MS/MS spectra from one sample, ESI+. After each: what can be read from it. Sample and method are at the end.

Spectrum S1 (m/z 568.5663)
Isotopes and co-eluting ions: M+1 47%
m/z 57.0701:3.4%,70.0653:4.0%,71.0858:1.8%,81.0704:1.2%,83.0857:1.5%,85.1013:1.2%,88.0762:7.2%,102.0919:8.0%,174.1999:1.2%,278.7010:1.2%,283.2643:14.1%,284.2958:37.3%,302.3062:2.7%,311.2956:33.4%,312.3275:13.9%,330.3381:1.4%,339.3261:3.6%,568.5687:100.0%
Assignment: Ion formula C36H74NO3+; adduct and structure open. Class: Fatty Acyls. Observed at 596 s. CE 35.
Assigned peaks: 568.5687 precursor | 312.3275 C20H42NO+ | 311.2956 C20H39O2+ | 302.3062 C18H40NO2+ | 284.2958 C18H38NO+ | 283.2643 C18H35O2+ | 83.0857 C6H11+ | 71.0858 C5H11+ | 57.0701 C4H9+

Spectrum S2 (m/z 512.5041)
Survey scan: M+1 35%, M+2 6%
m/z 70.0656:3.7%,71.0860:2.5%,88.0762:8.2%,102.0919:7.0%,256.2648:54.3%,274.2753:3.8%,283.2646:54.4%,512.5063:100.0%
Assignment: Ion formula C32H66NO3+; adduct and structure open. Observed at 605 s. CE 35.
Assigned peaks: 512.5063 precursor | 283.2646 C18H35O2+ | 274.2753 C16H36NO2+ | 256.2648 C16H34NO+ | 102.0919 C5H12NO+ | 88.0762 C4H10NO+ | 71.0860 C5H11+ | 70.0656 C4H8N+

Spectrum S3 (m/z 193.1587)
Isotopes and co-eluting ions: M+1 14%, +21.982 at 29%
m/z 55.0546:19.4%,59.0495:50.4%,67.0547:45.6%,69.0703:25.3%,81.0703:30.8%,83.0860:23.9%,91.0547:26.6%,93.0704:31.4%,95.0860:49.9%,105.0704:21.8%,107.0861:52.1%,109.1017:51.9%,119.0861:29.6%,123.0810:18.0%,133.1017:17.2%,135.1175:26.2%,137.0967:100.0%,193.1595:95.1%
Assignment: C13H21O+; most likely C13H20O as [M+H]+. No structure assigned. Observed at 604 s. CE 35.
Assigned peaks: 193.1595 precursor | 137.0967 C9H13O+ | 135.1175 C10H15+ | 133.1017 C10H13+ | 123.0810 C8H11O+ | 119.0861 C9H11+ | 109.1017 C8H13+ | 107.0861 C8H11+ | 105.0704 C8H9+ | 95.0860 C7H11+ | 93.0704 C7H9+ | 91.0547 C7H7+ | 83.0860 C6H11+ | 81.0703 C6H9+ | 69.0703 C5H9+ | 67.0547 C5H7+ | 59.0495 C3H7O+ | 55.0546 C4H7+

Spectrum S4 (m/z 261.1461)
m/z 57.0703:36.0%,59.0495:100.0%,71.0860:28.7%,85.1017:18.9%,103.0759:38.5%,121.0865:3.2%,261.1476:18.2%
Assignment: Ion formula C14H22NaO3+; adduct and structure open. This ion alone may not settle the call. Observed at 597 s. CE 35.
Assigned peaks: 261.1476 precursor | 103.0759 C5H11O2+ | 85.1017 C6H13+ | 71.0860 C5H11+ | 59.0495 C3H7O+ | 57.0703 C4H9+

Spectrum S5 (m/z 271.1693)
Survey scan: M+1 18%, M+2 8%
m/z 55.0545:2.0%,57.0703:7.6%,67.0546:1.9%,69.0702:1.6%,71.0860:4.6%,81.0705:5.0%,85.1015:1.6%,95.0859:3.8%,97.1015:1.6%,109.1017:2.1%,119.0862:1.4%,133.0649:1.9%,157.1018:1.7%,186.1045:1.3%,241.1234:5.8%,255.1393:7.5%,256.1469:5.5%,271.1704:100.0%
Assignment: Ion formula probably C18H23O2+. Observed at 623 s. CE 35.
Assigned peaks: 271.1704 precursor | 256.1469 C17H20O2+• | 255.1393 C17H19O2+ | 241.1234 C16H17O2+ | 186.1045 C13H14O+• | 157.1018 C12H13+ | 133.0649 C9H9O+ | 119.0862 C9H11+ | 109.1017 C8H13+ | 97.1015 C7H13+ | 95.0859 C7H11+ | 85.1015 C6H13+ | 81.0705 C6H9+ | 71.0860 C5H11+ | 69.0702 C5H9+ | 67.0546 C5H7+ | 57.0703 C4H9+ | 55.0545 C4H7+

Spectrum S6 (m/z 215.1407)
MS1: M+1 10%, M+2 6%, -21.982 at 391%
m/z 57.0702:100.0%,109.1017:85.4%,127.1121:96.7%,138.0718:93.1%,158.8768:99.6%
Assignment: Ion formula C13H20NaO+; adduct and structure open. This ion alone may not settle the call. Observed at 607 s. CE 35.
Assigned peaks: 127.1121 C8H15O+ | 109.1017 C8H13+ | 57.0702 C4H9+

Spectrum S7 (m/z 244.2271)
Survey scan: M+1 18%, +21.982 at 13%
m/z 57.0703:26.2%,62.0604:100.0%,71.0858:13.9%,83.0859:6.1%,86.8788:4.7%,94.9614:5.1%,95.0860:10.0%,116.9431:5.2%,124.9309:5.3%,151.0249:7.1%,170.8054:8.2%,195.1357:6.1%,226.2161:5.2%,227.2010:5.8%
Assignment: Level 3: NAE 12:0 | C14H29NO2 | [M+H]+. The spectrum gives chain length, not branching or attachment site. Observed at 612 s. CE 35.
Assigned peaks: 227.2010 C14H27O2+ | 95.0860 C7H11+ | 83.0859 C6H11+ | 71.0858 C5H11+ | 62.0604 C2H8NO+ | 57.0703 C4H9+

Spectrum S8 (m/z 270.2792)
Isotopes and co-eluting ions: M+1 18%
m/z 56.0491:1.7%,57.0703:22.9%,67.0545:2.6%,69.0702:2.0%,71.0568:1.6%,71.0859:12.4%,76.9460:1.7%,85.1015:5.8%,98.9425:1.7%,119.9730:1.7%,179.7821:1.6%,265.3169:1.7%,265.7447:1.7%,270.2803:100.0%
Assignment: Ion formula C17H36NO+; adduct and structure open. Observed at 622 s. CE 35.
Assigned peaks: 270.2803 precursor | 85.1015 C6H13+ | 71.0859 C5H11+ | 69.0702 C5H9+ | 67.0545 C5H7+ | 57.0703 C4H9+ | 56.0491 C3H6N+

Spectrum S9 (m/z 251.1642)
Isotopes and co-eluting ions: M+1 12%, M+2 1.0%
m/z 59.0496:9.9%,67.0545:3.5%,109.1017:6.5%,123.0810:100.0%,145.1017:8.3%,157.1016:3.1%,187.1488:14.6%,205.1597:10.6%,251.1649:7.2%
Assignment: Ion formula C15H23O3+; adduct and structure open. Observed at 599 s. CE 35.
Assigned peaks: 251.1649 precursor | 205.1597 C14H21O+ | 187.1488 C14H19+ | 145.1017 C11H13+ | 123.0810 C8H11O+ | 109.1017 C8H13+ | 59.0496 C3H7O+

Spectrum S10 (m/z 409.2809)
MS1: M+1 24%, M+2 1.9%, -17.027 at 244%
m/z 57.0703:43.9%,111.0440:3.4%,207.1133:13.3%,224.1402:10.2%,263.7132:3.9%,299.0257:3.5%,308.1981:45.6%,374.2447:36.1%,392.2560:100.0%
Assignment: Ion formula probably C21H37N4O4+. Observed at 592 s. CE 35.
Chance of each structure for C21H33N3O4 [M+NH4]+: CC(C)(C)C(=O)Nc1cc(NC(=O)C(C)(C)C)c(O)c(NC(=O)C(C)(C)C)c1 (in silico) (0.17) | other (0.83)
Assigned peaks: 392.2560 C21H34N3O4+ | 374.2447 C21H32N3O3+ | 308.1981 C16H26N3O3+ | 224.1402 C11H18N3O2+ | 207.1133 C11H15N2O2+ | 57.0703 C4H9+

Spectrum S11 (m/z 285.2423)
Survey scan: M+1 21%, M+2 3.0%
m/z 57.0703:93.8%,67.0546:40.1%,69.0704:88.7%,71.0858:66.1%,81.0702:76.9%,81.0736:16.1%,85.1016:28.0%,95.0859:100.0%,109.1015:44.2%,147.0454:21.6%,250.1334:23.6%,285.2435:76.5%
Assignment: Ion formula C17H33O3+; adduct and structure open. Class: Glycerolipids. Observed at 626 s. CE 35.
Assigned peaks: 285.2435 precursor | 109.1015 C8H13+ | 95.0859 C7H11+ | 85.1016 C6H13+ | 81.0702 C6H9+ | 71.0858 C5H11+ | 69.0704 C5H9+ | 67.0546 C5H7+ | 57.0703 C4H9+

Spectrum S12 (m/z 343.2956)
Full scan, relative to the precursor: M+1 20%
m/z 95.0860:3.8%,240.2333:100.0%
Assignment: Putatively Lauramidopropyl betaine (C19H38N2O3, [M+H]+): CCCCCCCCCCCC(=O)NCCC[N+](C)(C)CC(=O)[O-] Chain, branch and double-bond positions are not determined. Compound class: Carboxylic acids and derivatives. Observed at 591 s. CE 35.
Assigned peaks: 240.2333 C15H30NO+ | 95.0860 C7H11+

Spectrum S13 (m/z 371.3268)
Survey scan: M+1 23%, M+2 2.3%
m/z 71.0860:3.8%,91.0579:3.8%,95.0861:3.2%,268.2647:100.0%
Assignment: Ion formula C21H43N2O3+; adduct and structure open. Observed at 618 s. CE 35.
Assigned peaks: 268.2647 C17H34NO+

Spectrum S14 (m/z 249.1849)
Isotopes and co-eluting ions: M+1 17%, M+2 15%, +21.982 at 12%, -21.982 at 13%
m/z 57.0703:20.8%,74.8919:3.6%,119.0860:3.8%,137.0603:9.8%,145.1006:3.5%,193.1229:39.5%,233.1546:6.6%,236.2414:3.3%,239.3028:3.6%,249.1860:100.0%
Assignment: Ion formula C16H25O2+; adduct and structure open. Observed at 608 s. CE 35.
Assigned peaks: 249.1860 precursor | 233.1546 C15H21O2+ | 193.1229 C12H17O2+ | 137.0603 C8H9O2+ | 119.0860 C9H11+ | 57.0703 C4H9+

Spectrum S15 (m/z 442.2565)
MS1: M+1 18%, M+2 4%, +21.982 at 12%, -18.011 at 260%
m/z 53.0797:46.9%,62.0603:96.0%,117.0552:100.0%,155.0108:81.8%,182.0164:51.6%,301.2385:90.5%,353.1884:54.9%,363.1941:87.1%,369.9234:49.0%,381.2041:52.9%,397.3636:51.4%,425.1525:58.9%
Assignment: Ion formula C19H41NO8P+; adduct and structure open. This ion alone may not settle the call. Observed at 605 s. CE 35.
Assigned peaks: 363.1941 C17H32O6P+ | 353.1884 C19H30O4P+ | 301.2385 C17H33O4+ | 155.0108 C3H8O5P+ | 117.0552 C5H9O3+ | 62.0603 C2H8NO+

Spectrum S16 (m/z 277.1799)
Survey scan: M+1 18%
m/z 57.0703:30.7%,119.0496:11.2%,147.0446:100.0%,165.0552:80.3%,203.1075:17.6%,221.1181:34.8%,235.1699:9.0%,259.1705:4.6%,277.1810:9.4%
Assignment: Ion formula C17H25O3+; adduct and structure open. Observed at 602 s. CE 35.
Assigned peaks: 277.1810 precursor | 259.1705 C17H23O2+ | 235.1699 C15H23O2+ | 221.1181 C13H17O3+ | 203.1075 C13H15O2+ | 165.0552 C9H9O3+ | 147.0446 C9H7O2+ | 119.0496 C8H7O+ | 57.0703 C4H9+

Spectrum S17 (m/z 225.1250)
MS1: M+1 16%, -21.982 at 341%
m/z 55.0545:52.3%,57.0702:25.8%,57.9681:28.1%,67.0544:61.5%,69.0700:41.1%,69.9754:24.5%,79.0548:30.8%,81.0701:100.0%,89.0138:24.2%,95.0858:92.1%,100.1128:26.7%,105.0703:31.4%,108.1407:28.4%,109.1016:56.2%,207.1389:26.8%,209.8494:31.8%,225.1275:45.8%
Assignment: Ion formula C14H18NaO+; adduct and structure open. This ion alone may not settle the call. Observed at 598 s. CE 35.
Assigned peaks: 225.1275 precursor | 109.1016 C8H13+ | 105.0703 C8H9+ | 95.0858 C7H11+ | 81.0701 C6H9+ | 79.0548 C6H7+ | 69.0700 C5H9+ | 67.0544 C5H7+ | 57.0702 C4H9+ | 55.0545 C4H7+

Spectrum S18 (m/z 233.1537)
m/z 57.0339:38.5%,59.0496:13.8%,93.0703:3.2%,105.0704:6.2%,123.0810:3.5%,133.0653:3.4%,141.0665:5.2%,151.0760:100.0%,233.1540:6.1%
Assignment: Ion formula C15H21O2+; adduct and structure open. Observed at 587 s. CE 35.
Assigned peaks: 233.1540 precursor | 151.0760 C9H11O2+ | 105.0704 C8H9+ | 59.0496 C3H7O+ | 57.0339 C3H5O+

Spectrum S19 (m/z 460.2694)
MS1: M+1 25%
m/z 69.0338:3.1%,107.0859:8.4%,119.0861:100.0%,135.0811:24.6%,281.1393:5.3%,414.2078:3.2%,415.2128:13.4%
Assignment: The ion is best explained as C26H38NO6+. Observed at 582 s. CE 35.
Assigned peaks: 415.2128 C24H31O6+ | 281.1393 C15H21O5+ | 135.0811 C9H11O+ | 119.0861 C9H11+ | 107.0859 C8H11+

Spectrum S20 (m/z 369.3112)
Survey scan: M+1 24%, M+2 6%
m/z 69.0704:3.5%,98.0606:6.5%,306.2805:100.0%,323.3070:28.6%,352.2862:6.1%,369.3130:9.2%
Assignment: C21H41N2O3+; most likely C21H40N2O3 as [M+H]+. No structure assigned. Observed at 586 s. CE 35.
Assigned peaks: 369.3130 precursor | 352.2862 C21H38NO3+ | 323.3070 C20H39N2O+ | 306.2805 C20H36NO+ | 98.0606 C5H8NO+

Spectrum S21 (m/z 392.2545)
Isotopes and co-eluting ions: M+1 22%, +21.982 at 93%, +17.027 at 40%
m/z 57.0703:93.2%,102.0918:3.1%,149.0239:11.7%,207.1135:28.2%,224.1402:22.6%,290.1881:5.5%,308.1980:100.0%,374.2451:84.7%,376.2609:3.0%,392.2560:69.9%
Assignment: Ion formula probably C21H34N3O4+. Observed at 590 s. CE 35.
Assigned peaks: 392.2560 precursor | 374.2451 C21H32N3O3+ | 308.1980 C16H26N3O3+ | 290.1881 C16H24N3O2+ | 224.1402 C11H18N3O2+ | 207.1135 C11H15N2O2+ | 149.0239 C8H5O3+ | 57.0703 C4H9+

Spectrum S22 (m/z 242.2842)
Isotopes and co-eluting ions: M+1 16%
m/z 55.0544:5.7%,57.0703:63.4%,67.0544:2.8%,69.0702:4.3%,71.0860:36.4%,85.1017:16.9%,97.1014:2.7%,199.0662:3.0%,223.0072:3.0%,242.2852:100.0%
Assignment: Ion formula C16H36N+; adduct and structure open. Class: Organonitrogen compounds. Observed at 613 s. CE 35.
Assigned peaks: 242.2852 precursor | 97.1014 C7H13+ | 85.1017 C6H13+ | 71.0860 C5H11+ | 69.0702 C5H9+ | 57.0703 C4H9+ | 55.0544 C4H7+

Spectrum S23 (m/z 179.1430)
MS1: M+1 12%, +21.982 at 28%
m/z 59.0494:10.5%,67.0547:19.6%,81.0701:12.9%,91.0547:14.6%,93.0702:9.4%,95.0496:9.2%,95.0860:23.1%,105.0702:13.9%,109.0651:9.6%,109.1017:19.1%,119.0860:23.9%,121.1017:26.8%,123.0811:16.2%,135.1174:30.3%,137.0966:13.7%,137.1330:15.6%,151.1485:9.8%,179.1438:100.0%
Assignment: Ion formula C12H19O+; adduct and structure open. Observed at 583 s. CE 35.
Assigned peaks: 179.1438 precursor | 151.1485 C11H19+ | 137.1330 C10H17+ | 137.0966 C9H13O+ | 135.1174 C10H15+ | 123.0811 C8H11O+ | 121.1017 C9H13+ | 119.0860 C9H11+ | 109.1017 C8H13+ | 109.0651 C7H9O+ | 105.0702 C8H9+ | 95.0860 C7H11+ | 95.0496 C6H7O+ | 93.0702 C7H9+ | 91.0547 C7H7+ | 81.0701 C6H9+ | 67.0547 C5H7+ | 59.0494 C3H7O+

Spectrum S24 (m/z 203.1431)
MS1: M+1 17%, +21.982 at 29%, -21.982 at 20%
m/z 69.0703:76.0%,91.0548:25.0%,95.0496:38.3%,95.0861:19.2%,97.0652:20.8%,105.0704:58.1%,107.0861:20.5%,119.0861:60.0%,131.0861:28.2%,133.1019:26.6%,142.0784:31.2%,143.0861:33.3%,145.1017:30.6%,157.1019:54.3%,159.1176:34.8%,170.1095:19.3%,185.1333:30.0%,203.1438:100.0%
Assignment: Ion formula C14H19O+; adduct and structure open. Observed at 597 s. CE 35.
Assigned peaks: 203.1438 precursor | 185.1333 C14H17+ | 170.1095 C13H14+• | 159.1176 C12H15+ | 157.1019 C12H13+ | 145.1017 C11H13+ | 143.0861 C11H11+ | 142.0784 C11H10+• | 133.1019 C10H13+ | 131.0861 C10H11+ | 119.0861 C9H11+ | 107.0861 C8H11+ | 105.0704 C8H9+ | 97.0652 C6H9O+ | 95.0861 C7H11+ | 95.0496 C6H7O+ | 91.0548 C7H7+ | 69.0703 C5H9+

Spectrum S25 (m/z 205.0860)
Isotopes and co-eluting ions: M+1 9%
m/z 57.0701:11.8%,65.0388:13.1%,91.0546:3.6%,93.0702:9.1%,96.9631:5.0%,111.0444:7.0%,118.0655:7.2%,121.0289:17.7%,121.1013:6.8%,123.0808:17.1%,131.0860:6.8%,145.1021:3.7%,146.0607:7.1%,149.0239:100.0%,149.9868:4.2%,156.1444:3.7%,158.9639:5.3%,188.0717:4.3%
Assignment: Ion formula C12H13O3+; adduct and structure open. Observed at 616 s. CE 35.
Chance of each structure for C12H14O4 [M+H-H2O]+: Monobutyl phthalate, CCCCOC(=O)c1ccccc1C(=O)O (0.17) | Diethyl phthalate, CCOC(=O)c1ccccc1C(=O)OCC (0.09) | other (0.74)
Assigned peaks: 149.0239 C8H5O3+ | 131.0860 C10H11+ | 123.0808 C8H11O+ | 121.1013 C9H13+ | 121.0289 C7H5O2+ | 111.0444 C6H7O2+ | 93.0702 C7H9+ | 65.0388 C5H5+ | 57.0701 C4H9+

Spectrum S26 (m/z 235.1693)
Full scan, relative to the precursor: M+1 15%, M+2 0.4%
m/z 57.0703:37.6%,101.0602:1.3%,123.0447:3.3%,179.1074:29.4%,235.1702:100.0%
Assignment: Ion formula C15H23O2+; adduct and structure open. Observed at 602 s. CE 35.
Assigned peaks: 235.1702 precursor | 179.1074 C11H15O2+ | 123.0447 C7H7O2+ | 57.0703 C4H9+

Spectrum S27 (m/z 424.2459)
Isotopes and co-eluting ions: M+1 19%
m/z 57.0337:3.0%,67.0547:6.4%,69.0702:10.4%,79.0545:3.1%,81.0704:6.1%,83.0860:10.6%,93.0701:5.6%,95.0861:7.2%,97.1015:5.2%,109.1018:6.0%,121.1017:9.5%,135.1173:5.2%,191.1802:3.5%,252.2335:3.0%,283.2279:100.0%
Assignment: [M+H]+ of LPE 14:1, C19H38NO7P (rule-based lipid annotation). Double-bond position and branching are not determined. Observed at 607 s. CE 35.
Assigned peaks: 283.2279 C17H31O3+ | 135.1173 C10H15+ | 121.1017 C9H13+ | 109.1018 C8H13+ | 97.1015 C7H13+ | 95.0861 C7H11+ | 93.0701 C7H9+ | 83.0860 C6H11+ | 81.0704 C6H9+ | 69.0702 C5H9+ | 67.0547 C5H7+

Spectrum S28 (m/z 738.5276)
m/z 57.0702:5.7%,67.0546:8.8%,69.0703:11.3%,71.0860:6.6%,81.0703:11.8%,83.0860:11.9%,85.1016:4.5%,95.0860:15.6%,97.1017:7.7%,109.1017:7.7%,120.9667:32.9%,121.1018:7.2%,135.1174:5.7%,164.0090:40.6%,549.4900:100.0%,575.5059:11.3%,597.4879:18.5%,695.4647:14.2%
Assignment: C38H77NO10P+; most likely C38H73O10P as [M+NH4]+. No structure assigned. Class: Glycerophospholipids. Observed at 596 s. CE 35.
Assigned peaks: 597.4879 C32H70O7P+ | 575.5059 C37H67O4+ | 549.4900 C35H65O4+ | 135.1174 C10H15+ | 121.1018 C9H13+ | 109.1017 C8H13+ | 97.1017 C7H13+ | 95.0860 C7H11+ | 85.1016 C6H13+ | 83.0860 C6H11+ | 81.0703 C6H9+ | 71.0860 C5H11+ | 69.0703 C5H9+ | 67.0546 C5H7+ | 57.0702 C4H9+

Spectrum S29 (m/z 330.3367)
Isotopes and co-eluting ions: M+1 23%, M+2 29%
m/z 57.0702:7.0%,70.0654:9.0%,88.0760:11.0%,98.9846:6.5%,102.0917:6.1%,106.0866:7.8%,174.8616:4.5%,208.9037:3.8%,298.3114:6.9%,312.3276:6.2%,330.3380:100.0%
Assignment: Ion formula C20H44NO2+; adduct and structure open. Observed at 608 s. CE 35.
Assigned peaks: 330.3380 precursor | 312.3276 C20H42NO+ | 298.3114 C19H40NO+ | 57.0702 C4H9+

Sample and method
Sample origin: Vibrio cholerae
Acquired on: Thermo Fusion Orbitrap
Study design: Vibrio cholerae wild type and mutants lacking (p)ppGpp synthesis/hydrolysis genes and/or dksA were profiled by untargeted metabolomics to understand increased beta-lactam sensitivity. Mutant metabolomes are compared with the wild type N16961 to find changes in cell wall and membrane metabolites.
This injection: method: rp pos; material: bacterial cells; strain: N16961 background
Project: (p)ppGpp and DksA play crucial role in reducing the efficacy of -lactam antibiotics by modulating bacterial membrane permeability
